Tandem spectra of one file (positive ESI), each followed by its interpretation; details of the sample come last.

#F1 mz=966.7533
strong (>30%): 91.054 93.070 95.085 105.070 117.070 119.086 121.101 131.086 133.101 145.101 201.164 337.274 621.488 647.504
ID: Level 3: TG 60:13 | C63H96O6 | [M+NH4]+. Elutes at 26.0 min.

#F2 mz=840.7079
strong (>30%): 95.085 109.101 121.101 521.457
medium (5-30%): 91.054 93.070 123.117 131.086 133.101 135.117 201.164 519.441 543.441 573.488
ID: Fragments: 521.457 C33H61O4+, 95.085 C7H11+. Lipid: TG 50:6 (C53H90O6, [M+NH4]+). Elutes at 26.1 min.

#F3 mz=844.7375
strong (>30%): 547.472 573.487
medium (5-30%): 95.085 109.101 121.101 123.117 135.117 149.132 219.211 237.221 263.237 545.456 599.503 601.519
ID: Main product ions: 573.487 C37H65O4+, 547.472 C35H63O4+. triacylglycerol; TG 50:4; C53H94O6; [M+NH4]+. Elutes at 26.7 min.

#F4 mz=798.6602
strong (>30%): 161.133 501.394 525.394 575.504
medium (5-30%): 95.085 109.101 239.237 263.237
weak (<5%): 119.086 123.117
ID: Fragments: 575.504 C37H67O4+, 525.394 C34H53O4+, 501.394 C32H53O4+, 263.237 C18H31O+, 161.133 C12H17+, 95.085 C7H11+. Tentative composition C50H88NO6+. Elutes at 25.6 min.

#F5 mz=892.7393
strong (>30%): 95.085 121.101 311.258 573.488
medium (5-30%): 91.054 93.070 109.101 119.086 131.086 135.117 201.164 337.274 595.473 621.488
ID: Fragment formulas: 573.488 C37H65O4+, 337.274 C21H37O3+, 311.258 C19H35O3+, 135.117 C10H15+, 121.101 C9H13+, 95.085 C7H11+. Lipid: TG 54:8 (C57H94O6, [M+NH4]+). Only the total of carbons and double bonds is known. Elutes at 26.3 min.

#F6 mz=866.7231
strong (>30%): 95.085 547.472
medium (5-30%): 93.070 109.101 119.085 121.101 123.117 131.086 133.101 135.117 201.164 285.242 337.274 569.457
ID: Fragments: 569.457 C37H61O4+, 547.472 C35H63O4+, 337.274 C21H37O3+, 285.242 C17H33O3+, 109.101 C8H13+, 95.085 C7H11+. triacylglycerol; TG 52:7; C55H92O6; [M+NH4]+. Elutes at 26.2 min.

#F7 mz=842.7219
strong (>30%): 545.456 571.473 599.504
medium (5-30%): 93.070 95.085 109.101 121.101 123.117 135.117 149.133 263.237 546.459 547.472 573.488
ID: Peaks explained: 599.504 C39H67O4+, 571.473 C37H63O4+, 547.472 C35H63O4+, 545.456 C35H61O4+. Level 3: TG 50:5 | C53H92O6 | [M+NH4]+. Only the total of carbons and double bonds is known. Elutes at 26.3 min.

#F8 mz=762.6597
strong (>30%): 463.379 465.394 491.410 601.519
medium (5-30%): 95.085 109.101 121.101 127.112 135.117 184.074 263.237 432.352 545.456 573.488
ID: Assigned ions: 601.519 C39H69O4+, 491.410 C31H55O4+, 465.394 C29H53O4+, 463.379 C29H51O4+. triacylglycerol; TG 44:3; C47H84O6; [M+NH4]+. Elutes at 25.5 min.

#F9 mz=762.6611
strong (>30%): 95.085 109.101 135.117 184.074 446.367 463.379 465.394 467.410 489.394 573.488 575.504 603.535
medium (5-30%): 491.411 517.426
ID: Main product ions: 575.504 C37H67O4+, 489.394 C31H53O4+, 467.410 C29H55O4+. [M+NH4]+ of TG 44:3, C47H84O6 (rule-based lipid annotation). Elutes at 25.7 min.

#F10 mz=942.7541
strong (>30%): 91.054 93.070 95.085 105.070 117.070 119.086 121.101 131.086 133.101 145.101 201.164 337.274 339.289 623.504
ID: Lipid: TG 58:11 (C61H96O6, [M+NH4]+). Elutes at 26.3 min.

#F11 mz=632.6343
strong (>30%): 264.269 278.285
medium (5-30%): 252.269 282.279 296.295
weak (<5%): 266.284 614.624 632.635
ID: Lipid: Cer 42:1;O2 (C42H83NO3, [M+H-H2O]+). Elutes at 25.2 min.

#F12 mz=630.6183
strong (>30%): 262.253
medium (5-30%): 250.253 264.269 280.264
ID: The ion is C42H80NO2+. Likely class: Fatty Acyls. Elutes at 24.6 min.

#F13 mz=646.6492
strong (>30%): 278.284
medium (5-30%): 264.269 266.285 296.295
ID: The ion is C43H84NO2+. Likely class: Sphingolipids. Elutes at 25.6 min.

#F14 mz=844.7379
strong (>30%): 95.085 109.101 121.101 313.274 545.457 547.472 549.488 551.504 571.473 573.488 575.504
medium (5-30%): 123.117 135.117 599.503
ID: Level 3: TG 50:4 | C53H94O6 | [M+NH4]+. Elutes at 27.0 min.

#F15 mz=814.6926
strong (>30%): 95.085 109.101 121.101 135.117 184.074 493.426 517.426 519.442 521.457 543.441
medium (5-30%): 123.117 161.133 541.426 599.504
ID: Main product ions: 521.457 C33H61O4+, 493.426 C31H57O4+, 95.085 C7H11+. [M+NH4]+ of TG 48:5, C51H88O6 (rule-based lipid annotation). Elutes at 25.9 min.

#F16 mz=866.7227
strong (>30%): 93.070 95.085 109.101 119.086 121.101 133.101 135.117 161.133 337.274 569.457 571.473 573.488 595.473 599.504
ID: Main product ions: 573.488 C37H65O4+, 569.457 C37H61O4+. Lipid: TG 52:7 (C55H92O6, [M+NH4]+). Sum composition; the individual chains are not resolved. Elutes at 26.1 min.

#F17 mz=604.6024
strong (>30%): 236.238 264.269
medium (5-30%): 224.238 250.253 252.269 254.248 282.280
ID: Main product ions: 264.269 C18H34N+, 236.238 C16H30N+. [M+H-H2O]+ of Cer 40:1;O2, C40H79NO3 (rule-based lipid annotation). Elutes at 24.7 min.

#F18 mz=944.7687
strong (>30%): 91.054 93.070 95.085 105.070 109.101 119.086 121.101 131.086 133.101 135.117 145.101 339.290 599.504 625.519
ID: [M+NH4]+ of TG 58:10, C61H98O6 (rule-based lipid annotation). Sum composition; the individual chains are not resolved. Elutes at 26.6 min.

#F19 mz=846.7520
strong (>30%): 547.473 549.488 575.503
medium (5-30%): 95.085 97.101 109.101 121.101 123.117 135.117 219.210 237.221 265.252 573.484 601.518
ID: Fragment formulas: 575.503 C37H67O4+, 549.488 C35H65O4+, 547.473 C35H63O4+, 95.085 C7H11+. Level 3: TG 50:3 | C53H96O6 | [M+NH4]+. Elutes at 27.2 min.

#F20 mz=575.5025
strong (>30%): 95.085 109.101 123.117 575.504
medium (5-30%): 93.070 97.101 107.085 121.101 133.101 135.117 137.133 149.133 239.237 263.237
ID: The ion is C37H67O4+. Likely class: Glycerolipids. Elutes at 27.0 min.

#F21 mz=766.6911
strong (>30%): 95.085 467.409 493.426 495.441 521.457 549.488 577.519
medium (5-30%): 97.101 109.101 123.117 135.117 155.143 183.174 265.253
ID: Assigned ions: 577.519 C37H69O4+, 549.488 C35H65O4+, 521.457 C33H61O4+, 495.441 C31H59O4+, 493.426 C31H57O4+, 467.409 C29H55O4+. Level 3: TG 44:1 | C47H88O6 | [M+NH4]+. Elutes at 26.6 min.

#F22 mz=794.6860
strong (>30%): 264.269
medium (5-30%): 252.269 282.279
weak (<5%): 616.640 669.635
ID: Fragments: 264.269 C18H34N+, 252.269 C17H34N+. Ion C48H92NO7+, likely [M+H-H2O]+ of C48H93NO8; structure open. Likely class: Sphingolipids. Elutes at 24.6 min.

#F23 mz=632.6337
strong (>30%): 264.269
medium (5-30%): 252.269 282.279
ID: ceramide; Cer 18:1;O2/24:0; C42H83NO3; [M+H-H2O]+. Double-bond positions are not determined. Elutes at 25.4 min.

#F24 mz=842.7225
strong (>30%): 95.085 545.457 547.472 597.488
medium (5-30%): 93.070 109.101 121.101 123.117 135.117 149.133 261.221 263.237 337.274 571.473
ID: Assigned ions: 597.488 C39H65O4+, 547.472 C35H63O4+, 545.457 C35H61O4+. triacylglycerol; TG 50:5; C53H92O6; [M+NH4]+. Elutes at 26.4 min.

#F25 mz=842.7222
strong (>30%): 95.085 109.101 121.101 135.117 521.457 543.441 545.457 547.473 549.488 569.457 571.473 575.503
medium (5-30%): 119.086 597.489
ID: Level 3: TG 50:5 | C53H92O6 | [M+NH4]+. Elutes at 26.6 min.

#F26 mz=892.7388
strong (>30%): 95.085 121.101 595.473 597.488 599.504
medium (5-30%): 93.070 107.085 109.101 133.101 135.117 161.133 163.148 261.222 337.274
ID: Main product ions: 599.504 C39H67O4+, 597.488 C39H65O4+, 595.473 C39H63O4+. [M+NH4]+ of TG 54:8, C57H94O6 (rule-based lipid annotation). Elutes at 26.1 min.

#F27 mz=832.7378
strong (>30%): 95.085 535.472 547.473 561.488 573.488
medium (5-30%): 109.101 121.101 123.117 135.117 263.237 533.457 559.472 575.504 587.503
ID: triacylglycerol; TG 49:3; C52H94O6; [M+NH4]+. Elutes at 27.1 min.

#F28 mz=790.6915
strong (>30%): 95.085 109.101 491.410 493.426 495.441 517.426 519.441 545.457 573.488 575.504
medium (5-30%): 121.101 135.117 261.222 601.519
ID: [M+NH4]+ of TG 46:3, C49H88O6 (rule-based lipid annotation). Elutes at 26.3 min.

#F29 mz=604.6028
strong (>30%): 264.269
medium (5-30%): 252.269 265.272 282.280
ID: [M+H-H2O]+ of Cer 18:1;O2/22:0, C40H79NO3 (rule-based lipid annotation). Elutes at 24.5 min.

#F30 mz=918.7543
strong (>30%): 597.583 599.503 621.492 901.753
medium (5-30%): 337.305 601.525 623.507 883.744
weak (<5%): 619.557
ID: The ion is C59H100NO6+. Elutes at 26.3 min.

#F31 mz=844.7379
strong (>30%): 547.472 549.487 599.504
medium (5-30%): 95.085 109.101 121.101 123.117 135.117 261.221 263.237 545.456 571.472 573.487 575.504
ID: triacylglycerol; TG 50:4; C53H94O6; [M+NH4]+. Elutes at 26.9 min.

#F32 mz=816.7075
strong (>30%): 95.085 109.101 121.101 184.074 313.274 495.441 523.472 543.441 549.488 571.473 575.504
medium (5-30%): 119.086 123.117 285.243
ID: Level 3: TG 48:4 | C51H90O6 | [M+NH4]+. Elutes at 26.6 min.

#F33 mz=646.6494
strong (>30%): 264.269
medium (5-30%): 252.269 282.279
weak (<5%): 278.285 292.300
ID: Fragment formulas: 282.279 C18H36NO+, 278.285 C19H36N+, 264.269 C18H34N+, 252.269 C17H34N+. Fragments are those of a ceramide. Mass fits Cer 18:1;O2/25:0, C43H85NO3, as [M+H-H2O]+. Double-bond positions are not determined. Elutes at 25.8 min.

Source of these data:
Source: Homo sapiens
Acquired on: LTQ Velos ETD
Method: LC-MS/MS lipidomics positive mode
Material: blood plasma
Clinical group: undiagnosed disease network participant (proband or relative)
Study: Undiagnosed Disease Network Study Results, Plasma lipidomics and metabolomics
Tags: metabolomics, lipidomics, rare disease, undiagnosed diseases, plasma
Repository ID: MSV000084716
